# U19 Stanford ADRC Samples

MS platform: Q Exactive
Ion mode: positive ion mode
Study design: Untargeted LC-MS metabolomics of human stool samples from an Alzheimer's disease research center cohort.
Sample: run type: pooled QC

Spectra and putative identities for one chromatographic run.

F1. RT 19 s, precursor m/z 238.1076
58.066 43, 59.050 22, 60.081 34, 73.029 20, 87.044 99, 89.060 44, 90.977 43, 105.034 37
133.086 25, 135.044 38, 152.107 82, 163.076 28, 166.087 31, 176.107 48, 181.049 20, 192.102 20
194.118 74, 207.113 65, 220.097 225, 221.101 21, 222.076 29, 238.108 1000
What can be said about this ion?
Ion formula C12H16NO4+; adduct and structure open.
Annotated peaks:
238.108 precursor
222.076 C11H12NO4+ (CH4 lost)
220.097 C12H14NO3+ (H2O lost)
194.118 C11H16NO2+ (CO2 lost)
192.102 C11H14NO2+ (CH2O2 lost)
181.049 C9H9O4+ (C3H7N lost)
176.107 C11H14NO+ (CH2O3 lost)
166.087 C9H12NO2+ (C3H4O2 lost)
163.076 C10H11O2+ (C2H5NO2 lost)
152.107 C9H14NO+ (C3H2O3 lost)
135.044 C8H7O2+
133.086 C6H13O3+
105.034 C7H5O+
89.060 C4H9O2+
87.044 C4H7O2+
73.029 C3H5O2+
60.081 C3H10N+
59.050 C3H7O+
58.066 C3H8N+

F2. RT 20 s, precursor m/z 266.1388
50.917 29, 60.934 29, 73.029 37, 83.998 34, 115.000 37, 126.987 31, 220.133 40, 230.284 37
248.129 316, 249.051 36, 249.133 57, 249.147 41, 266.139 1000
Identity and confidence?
Ion formula C14H20NO4+; adduct and structure open.
Annotated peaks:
266.139 precursor
248.129 C14H18NO3+ (H2O lost)
220.133 C13H18NO2+ (CH2O2 lost)
73.029 C3H5O2+

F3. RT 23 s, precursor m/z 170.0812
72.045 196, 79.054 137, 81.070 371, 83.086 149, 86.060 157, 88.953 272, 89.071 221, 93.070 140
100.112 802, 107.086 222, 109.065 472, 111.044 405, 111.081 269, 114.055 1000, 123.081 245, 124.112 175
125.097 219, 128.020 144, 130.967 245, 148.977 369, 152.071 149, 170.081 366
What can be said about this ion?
Ion formula C8H12NO3+; adduct and structure open.
Annotated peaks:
170.081 precursor
152.071 C8H10NO2+ (H2O lost)
114.055 C5H8NO2+ (C3H4O lost)
111.081 C7H11O+ (CHNO2 lost)
111.044 C6H7O2+ (C2H5NO lost)
109.065 C7H9O+ (CH3NO2 lost)
93.070 C7H9+ (CH3NO3 lost)
86.060 C4H8NO+ (C4H4O2 lost)
83.086 C6H11+ (C2HNO3 lost)
81.070 C6H9+ (C2H3NO3 lost)
79.054 C6H7+ (C2H5NO3 lost)
72.045 C3H6NO+ (C5H6O2 lost)

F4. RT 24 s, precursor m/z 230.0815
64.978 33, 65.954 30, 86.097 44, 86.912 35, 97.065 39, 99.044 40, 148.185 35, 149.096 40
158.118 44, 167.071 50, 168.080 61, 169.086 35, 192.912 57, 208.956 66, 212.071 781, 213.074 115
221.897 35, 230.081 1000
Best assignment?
Likely formula C13H11NO3 ([M+H]+, ion C13H12NO3+).
Annotated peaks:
230.081 precursor
212.071 C13H10NO2+ (H2O lost)
168.080 C12H10N+ (CH2O3 lost)
99.044 C5H7O2+

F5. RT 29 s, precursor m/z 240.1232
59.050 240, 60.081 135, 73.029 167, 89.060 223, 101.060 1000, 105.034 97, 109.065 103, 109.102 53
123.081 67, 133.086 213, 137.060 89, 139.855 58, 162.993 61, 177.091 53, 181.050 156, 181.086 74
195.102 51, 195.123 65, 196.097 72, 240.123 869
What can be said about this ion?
Ion formula probably C12H18NO4+.
Annotated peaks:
240.123 precursor
196.097 C10H14NO3+ (C2H4O lost)
195.102 C11H15O3+ (CH3NO lost)
181.086 C10H13O3+ (C2H5NO lost)
181.050 C9H9O4+ (C3H9N lost)
177.091 C11H13O2+ (CH5NO2 lost)
137.060 C8H9O2+
133.086 C6H13O3+
123.081 C8H11O+
109.102 C8H13+
109.065 C7H9O+
105.034 C7H5O+
101.060 C5H9O2+
89.060 C4H9O2+
73.029 C3H5O2+
60.081 C3H10N+
59.050 C3H7O+

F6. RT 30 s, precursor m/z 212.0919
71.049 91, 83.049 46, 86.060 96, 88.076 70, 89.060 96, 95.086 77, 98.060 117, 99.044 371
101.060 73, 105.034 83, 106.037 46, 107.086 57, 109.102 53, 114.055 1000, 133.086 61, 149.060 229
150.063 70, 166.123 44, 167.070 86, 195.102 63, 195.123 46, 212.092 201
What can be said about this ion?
Ion formula C10H14NO4+; adduct and structure open.
Annotated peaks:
212.092 precursor
167.070 C9H11O3+ (CH3NO lost)
149.060 C9H9O2+ (CH5NO2 lost)
114.055 C5H8NO2+ (C5H6O2 lost)
109.102 C8H13+
107.086 C8H11+
105.034 C7H5O+
101.060 C5H9O2+
99.044 C5H7O2+
98.060 C5H8NO+
95.086 C7H11+
89.060 C4H9O2+
88.076 C4H10NO+
86.060 C4H8NO+
83.049 C5H7O+
71.049 C4H7O+

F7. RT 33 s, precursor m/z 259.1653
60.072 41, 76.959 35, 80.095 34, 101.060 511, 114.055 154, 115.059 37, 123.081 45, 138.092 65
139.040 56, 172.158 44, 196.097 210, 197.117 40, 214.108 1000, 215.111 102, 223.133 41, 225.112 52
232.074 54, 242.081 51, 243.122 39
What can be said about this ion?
Ion formula C12H23N2O4+; adduct and structure open.
Annotated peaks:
214.108 C10H16NO4+ (C2H7N lost)
197.117 C11H17O3+ (CH6N2O lost)
196.097 C10H14NO3+ (C2H9NO lost)
139.040 C7H7O3+
138.092 C8H12NO+
123.081 C8H11O+
114.055 C5H8NO2+
101.060 C5H9O2+

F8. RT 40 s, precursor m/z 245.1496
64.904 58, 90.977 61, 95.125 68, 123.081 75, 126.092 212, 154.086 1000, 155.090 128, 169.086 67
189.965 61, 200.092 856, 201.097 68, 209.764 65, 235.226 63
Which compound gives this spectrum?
Ion formula C11H21N2O4+; adduct and structure open.
Annotated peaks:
200.092 C9H14NO4+ (C2H7N lost)
169.086 C9H13O3+ (C2H8N2O lost)
154.086 C8H12NO2+ (C3H9NO2 lost)
126.092 C7H12NO+
123.081 C8H11O+

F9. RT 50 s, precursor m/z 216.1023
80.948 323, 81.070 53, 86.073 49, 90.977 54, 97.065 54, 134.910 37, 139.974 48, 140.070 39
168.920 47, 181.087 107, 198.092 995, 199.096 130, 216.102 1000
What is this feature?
Likely formula C13H13NO2 ([M+H]+, ion C13H14NO2+).
Annotated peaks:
216.102 precursor
198.092 C13H12NO+ (H2O lost)
97.065 C6H9O+
81.070 C6H9+

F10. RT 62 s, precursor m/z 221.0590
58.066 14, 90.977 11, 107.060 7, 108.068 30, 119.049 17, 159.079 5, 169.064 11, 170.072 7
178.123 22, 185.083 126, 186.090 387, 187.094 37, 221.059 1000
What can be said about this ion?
Likely formula C10H9ClN4 ([M+H]+, ion C10H10ClN4+).
Annotated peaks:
221.059 precursor
186.090 C10H10N4+•
185.083 C10H9N4+ (HCl lost)
Structure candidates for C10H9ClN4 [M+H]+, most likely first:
4-N-(5-chloropyrimidin-2-yl)benzene-1,4-diamine, Nc1ccc(Nc2ncc(Cl)cn2)cc1, p=0.27
Nc1ccc(Nc2nccc(Cl)n2)cc1 (in silico), p=0.12
4-N-(6-chloropyridazin-3-yl)benzene-1,4-diamine, Nc1ccc(Nc2ccc(Cl)nn2)cc1, p=0.03
other, p=0.58

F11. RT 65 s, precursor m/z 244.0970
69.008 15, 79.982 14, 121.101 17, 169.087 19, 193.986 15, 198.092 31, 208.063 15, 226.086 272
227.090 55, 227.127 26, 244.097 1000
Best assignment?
Likely formula C14H13NO3 ([M+H]+, ion C14H14NO3+).
Annotated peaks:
244.097 precursor
226.086 C14H12NO2+ (H2O lost)
198.092 C13H12NO+ (CH2O2 lost)
Structure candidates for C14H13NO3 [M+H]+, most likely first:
Pyrenoline B, Cc1cc2cc3c(c(O)c2cn1)C(=O)CCC3O, p=0.10
O=C1C=C2C=CC(O)CC23c2ccoc2CCN13, p=0.05
other, p=0.85

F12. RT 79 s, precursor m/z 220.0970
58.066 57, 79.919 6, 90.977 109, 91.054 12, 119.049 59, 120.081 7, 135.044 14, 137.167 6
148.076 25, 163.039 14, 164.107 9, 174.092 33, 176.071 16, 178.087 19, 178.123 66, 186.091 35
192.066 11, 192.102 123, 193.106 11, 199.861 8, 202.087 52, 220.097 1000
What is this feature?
Ion formula C12H14NO3+; adduct and structure open.
Annotated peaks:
220.097 precursor
202.087 C12H12NO2+ (H2O lost)
192.102 C11H14NO2+ (CO lost)
192.066 C10H10NO3+ (C2H4 lost)
178.087 C10H12NO2+ (C2H2O lost)
176.071 C10H10NO2+ (C2H4O lost)
174.092 C11H12NO+ (CH2O2 lost)
164.107 C10H14NO+ (C2O2 lost)
163.039 C9H7O3+ (C3H7N lost)
148.076 C9H10NO+ (C3H4O2 lost)
135.044 C8H7O2+ (C4H7NO lost)
120.081 C8H10N+
119.049 C8H7O+
91.054 C7H7+
58.066 C3H8N+

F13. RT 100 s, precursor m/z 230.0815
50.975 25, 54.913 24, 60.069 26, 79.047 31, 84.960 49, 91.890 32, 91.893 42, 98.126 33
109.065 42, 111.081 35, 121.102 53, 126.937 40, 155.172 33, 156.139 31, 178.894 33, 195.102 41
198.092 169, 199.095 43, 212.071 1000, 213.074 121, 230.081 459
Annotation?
Likely formula C13H11NO3 ([M+H]+, ion C13H12NO3+).
Annotated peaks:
230.081 precursor
212.071 C13H10NO2+ (H2O lost)
109.065 C7H9O+

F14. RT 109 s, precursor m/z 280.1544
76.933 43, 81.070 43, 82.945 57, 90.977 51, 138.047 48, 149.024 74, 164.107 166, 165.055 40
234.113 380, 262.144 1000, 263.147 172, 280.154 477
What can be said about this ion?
Ion formula C15H22NO4+; adduct and structure open.
Annotated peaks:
280.154 precursor
262.144 C15H20NO3+ (H2O lost)
234.113 C13H16NO3+ (C2H6O lost)
165.055 C9H9O3+
164.107 C10H14NO+
149.024 C8H5O3+
81.070 C6H9+

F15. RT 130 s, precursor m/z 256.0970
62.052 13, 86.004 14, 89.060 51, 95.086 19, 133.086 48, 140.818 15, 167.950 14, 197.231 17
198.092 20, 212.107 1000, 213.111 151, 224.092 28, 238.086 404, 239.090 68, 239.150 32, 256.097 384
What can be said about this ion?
Likely formula C15H13NO3 ([M+H]+, ion C15H14NO3+).
Annotated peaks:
256.097 precursor
238.086 C15H12NO2+ (H2O lost)
212.107 C14H14NO+ (CO2 lost)

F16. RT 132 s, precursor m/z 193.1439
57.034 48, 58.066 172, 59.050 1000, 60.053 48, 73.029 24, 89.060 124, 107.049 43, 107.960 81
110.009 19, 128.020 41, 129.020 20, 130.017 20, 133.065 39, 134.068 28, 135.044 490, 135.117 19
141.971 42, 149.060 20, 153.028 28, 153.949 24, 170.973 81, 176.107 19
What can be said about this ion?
Likely formula C9H20O4 ([M+H]+, ion C9H21O4+). Likely class: Organooxygen compounds.
Annotated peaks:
89.060 C4H9O2+
59.050 C3H7O+
57.034 C3H5O+
Structure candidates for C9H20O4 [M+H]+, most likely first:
2-[2-(2-hydroxypropoxy)propoxy]propan-1-ol, CC(O)COC(C)COC(C)CO, p=0.34
3-[3-(3-hydroxypropoxy)propoxy]propan-1-ol, OCCCOCCCOCCCO, p=0.28
1-[2-(2-hydroxypropoxy)propoxy]propan-2-ol, CC(O)COCC(C)OCC(C)O, p=0.05
other, p=0.33

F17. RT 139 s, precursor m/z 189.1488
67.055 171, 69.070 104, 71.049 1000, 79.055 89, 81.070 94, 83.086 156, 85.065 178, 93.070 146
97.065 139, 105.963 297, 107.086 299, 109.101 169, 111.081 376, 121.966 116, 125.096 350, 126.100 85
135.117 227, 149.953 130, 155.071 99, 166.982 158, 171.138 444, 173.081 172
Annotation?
Likely formula C10H20O3 ([M+H]+, ion C10H21O3+).
Annotated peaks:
171.138 C10H19O2+ (H2O lost)
135.117 C10H15+ (3 H2O lost)
125.096 C8H13O+ (C2H8O2 lost)
111.081 C7H11O+ (C3H10O2 lost)
109.101 C8H13+ (C2H8O3 lost)
107.086 C8H11+ (C2H10O3 lost)
97.065 C6H9O+ (C4H12O2 lost)
93.070 C7H9+ (C3H12O3 lost)
85.065 C5H9O+
83.086 C6H11+
81.070 C6H9+
79.055 C6H7+
71.049 C4H7O+
69.070 C5H9+
67.055 C5H7+
Structure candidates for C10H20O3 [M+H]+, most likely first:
10-Hydroxydecanoic acid, O=C(O)CCCCCCCCCO, p=0.06
2,6-Dimethyl-7-octene-2,3,6-triol, C=CC(C)(O)CCC(O)C(C)(C)O, p=0.04
other, p=0.90

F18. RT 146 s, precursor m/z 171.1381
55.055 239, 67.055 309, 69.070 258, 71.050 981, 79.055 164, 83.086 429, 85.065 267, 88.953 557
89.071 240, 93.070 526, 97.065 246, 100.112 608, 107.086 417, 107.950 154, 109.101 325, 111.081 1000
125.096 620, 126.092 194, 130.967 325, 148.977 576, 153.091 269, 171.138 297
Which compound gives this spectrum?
Likely formula C10H18O2 ([M+H]+, ion C10H19O2+).
Annotated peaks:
171.138 precursor
125.096 C8H13O+ (C2H6O lost)
111.081 C7H11O+ (C3H8O lost)
109.101 C8H13+ (C2H6O2 lost)
107.086 C8H11+ (C2H8O2 lost)
97.065 C6H9O+ (C4H10O lost)
93.070 C7H9+ (C3H10O2 lost)
85.065 C5H9O+ (C5H10O lost)
83.086 C6H11+ (C4H8O2 lost)
79.055 C6H7+ (C4H12O2 lost)
71.050 C4H7O+
69.070 C5H9+
67.055 C5H7+
55.055 C4H7+

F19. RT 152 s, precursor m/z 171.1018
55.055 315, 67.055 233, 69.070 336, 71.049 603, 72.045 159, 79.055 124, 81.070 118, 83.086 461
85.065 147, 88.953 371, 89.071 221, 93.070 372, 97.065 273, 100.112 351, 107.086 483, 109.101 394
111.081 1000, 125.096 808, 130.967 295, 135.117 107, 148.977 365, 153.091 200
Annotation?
Likely formula C9H14O3 ([M+H]+, ion C9H15O3+).
Annotated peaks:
153.091 C9H13O2+ (H2O lost)
125.096 C8H13O+ (CH2O2 lost)
111.081 C7H11O+ (C2H4O2 lost)
109.101 C8H13+ (CH2O3 lost)
107.086 C8H11+ (CH2O2 + H2O lost)
97.065 C6H9O+ (C3H6O2 lost)
93.070 C7H9+ (C2H6O3 lost)
85.065 C5H9O+ (C4H6O2 lost)
83.086 C6H11+ (C3H4O3 lost)
81.070 C6H9+ (C3H6O3 lost)
79.055 C6H7+ (C3H8O3 lost)
71.049 C4H7O+
69.070 C5H9+
67.055 C5H7+
55.055 C4H7+

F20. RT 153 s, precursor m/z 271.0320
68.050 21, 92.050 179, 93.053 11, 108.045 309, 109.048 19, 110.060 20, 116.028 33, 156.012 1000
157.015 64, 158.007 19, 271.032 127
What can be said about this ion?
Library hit: sulfamethizole; C9H10N4O2S2; [M+H]+; Cc1nnc(NS(=O)(=O)c2ccc(N)cc2)s1. Class: Benzene and substituted derivatives.
Annotated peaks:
271.032 precursor
156.012 C6H6NO2S+ from *S(=O)(=O)c1ccc(N)cc1
116.028 C3H6N3S+
108.045 C6H6NO+
92.050 C6H6N+ from *c1ccc(N)cc1

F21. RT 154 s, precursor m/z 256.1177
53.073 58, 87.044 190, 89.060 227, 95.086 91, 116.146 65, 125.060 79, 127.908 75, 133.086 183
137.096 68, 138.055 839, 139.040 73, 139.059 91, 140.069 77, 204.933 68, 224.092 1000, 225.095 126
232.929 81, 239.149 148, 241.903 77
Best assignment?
Likely formula C12H17NO5 ([M+H]+, ion C12H18NO5+).
Annotated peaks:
224.092 C11H14NO4+ (CH4O lost)
139.040 C7H7O3+
138.055 C7H8NO2+
137.096 C9H13O+
133.086 C6H13O3+
125.060 C7H9O2+
95.086 C7H11+
89.060 C4H9O2+
87.044 C4H7O2+

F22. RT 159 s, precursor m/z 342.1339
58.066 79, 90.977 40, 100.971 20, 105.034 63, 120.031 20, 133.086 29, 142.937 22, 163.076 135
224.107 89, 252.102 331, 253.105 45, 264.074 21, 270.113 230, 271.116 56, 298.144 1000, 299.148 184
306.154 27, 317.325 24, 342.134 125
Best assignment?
Ion formula probably C19H20NO5+.
Annotated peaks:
342.134 precursor
298.144 C18H20NO3+ (CO2 lost)
270.113 C16H16NO3+ (C3H4O2 lost)
252.102 C16H14NO2+ (C3H6O3 lost)
224.107 C15H14NO+
163.076 C10H11O2+
105.034 C7H5O+
58.066 C3H8N+

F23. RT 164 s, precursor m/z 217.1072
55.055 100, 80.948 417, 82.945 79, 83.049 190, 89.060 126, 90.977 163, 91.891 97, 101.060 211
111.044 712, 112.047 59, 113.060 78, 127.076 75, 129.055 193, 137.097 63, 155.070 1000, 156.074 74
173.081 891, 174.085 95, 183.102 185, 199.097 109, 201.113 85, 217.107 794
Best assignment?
Ion formula C10H17O5+; adduct and structure open.
Annotated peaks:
217.107 precursor
199.097 C10H15O4+ (H2O lost)
173.081 C8H13O4+ (C2H4O lost)
155.070 C8H11O3+ (C2H6O2 lost)
137.097 C9H13O+ (CH4O4 lost)
129.055 C6H9O3+ (C4H8O2 lost)
127.076 C7H11O2+ (C3H6O3 lost)
113.060 C6H9O2+
111.044 C6H7O2+
101.060 C5H9O2+
89.060 C4H9O2+
83.049 C5H7O+
55.055 C4H7+

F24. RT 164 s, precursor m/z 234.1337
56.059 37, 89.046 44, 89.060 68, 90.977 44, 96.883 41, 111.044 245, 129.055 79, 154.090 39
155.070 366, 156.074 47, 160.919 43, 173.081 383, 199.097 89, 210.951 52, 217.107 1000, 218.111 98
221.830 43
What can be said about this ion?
Ion formula C10H20NO5+; adduct and structure open.
Annotated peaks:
217.107 C10H17O5+ (NH3 lost)
199.097 C10H15O4+ (H2O + NH3 lost)
173.081 C8H13O4+ (C2H7NO lost)
155.070 C8H11O3+ (C2H9NO2 lost)
129.055 C6H9O3+
111.044 C6H7O2+
89.060 C4H9O2+

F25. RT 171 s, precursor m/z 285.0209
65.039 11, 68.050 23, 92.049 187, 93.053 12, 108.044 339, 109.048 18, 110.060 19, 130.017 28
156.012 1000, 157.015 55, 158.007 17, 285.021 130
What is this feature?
C10H9ClN4O2S, seen as [M+H]+. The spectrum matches Sulfachloropyridazine, Nc1ccc(S(=O)(=O)Nc2ccc(Cl)nn2)cc1 (MSI level 2). Could also be Sulfaclozine (Nc1ccc(S(=O)(=O)Nc2cncc(Cl)n2)cc1). Class: Benzenoids / Benzene and substituted derivatives.
Annotated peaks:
285.021 precursor
156.012 C6H6NO2S+
130.017 C4H5ClN3+
110.060 C6H8NO+
108.044 C6H6NO+
92.049 C6H6N+
68.050 C4H6N+
65.039 C5H5+
